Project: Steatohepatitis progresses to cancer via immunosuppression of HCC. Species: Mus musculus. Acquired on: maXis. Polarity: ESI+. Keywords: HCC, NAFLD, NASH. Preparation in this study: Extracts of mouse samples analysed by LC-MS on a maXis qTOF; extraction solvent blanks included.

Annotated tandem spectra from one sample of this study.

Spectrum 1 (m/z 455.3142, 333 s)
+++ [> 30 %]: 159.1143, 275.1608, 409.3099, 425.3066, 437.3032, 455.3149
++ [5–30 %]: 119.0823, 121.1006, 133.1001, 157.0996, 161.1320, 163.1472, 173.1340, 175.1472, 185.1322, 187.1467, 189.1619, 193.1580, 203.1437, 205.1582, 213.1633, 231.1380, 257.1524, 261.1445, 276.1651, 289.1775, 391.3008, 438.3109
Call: Composition C29H43O4+; not identified further.
Peak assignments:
121.1006 = C9H13+
133.1001 = C10H13+
157.0996 = C12H13+
159.1143 = C12H15+
161.1320 = C12H17+
163.1472 = C12H19+
175.1472 = C13H19+
185.1322 = C14H17+
187.1467 = C14H19+
189.1619 = C14H21+
193.1580 = C13H21O+
205.1582 = C14H21O+
213.1633 = C16H21+
231.1380 = C15H19O2+
257.1524 = C17H21O2+
261.1445 = C16H21O3+
275.1608 = C17H23O3+
289.1775 = C18H25O3+
409.3099 = C28H41O2+
437.3032 = C29H41O3+
455.3149 = precursor

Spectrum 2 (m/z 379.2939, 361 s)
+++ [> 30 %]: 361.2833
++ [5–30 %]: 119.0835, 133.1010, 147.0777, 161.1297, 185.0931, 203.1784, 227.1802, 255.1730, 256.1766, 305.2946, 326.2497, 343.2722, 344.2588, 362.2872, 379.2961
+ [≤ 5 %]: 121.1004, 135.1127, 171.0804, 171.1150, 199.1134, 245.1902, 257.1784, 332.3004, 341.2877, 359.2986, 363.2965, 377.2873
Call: Tentative composition C22H39N2O3+.
Peak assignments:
119.0835 = C9H11+
133.1010 = C10H13+
147.0777 = C10H11O+
161.1297 = C12H17+
185.0931 = C13H13O+
203.1784 = C15H23+
245.1902 = C17H25O+
305.2946 = C20H37N2+
343.2722 = C22H35N2O+
344.2588 = C22H34NO2+
361.2833 = C22H37N2O2+
379.2961 = precursor
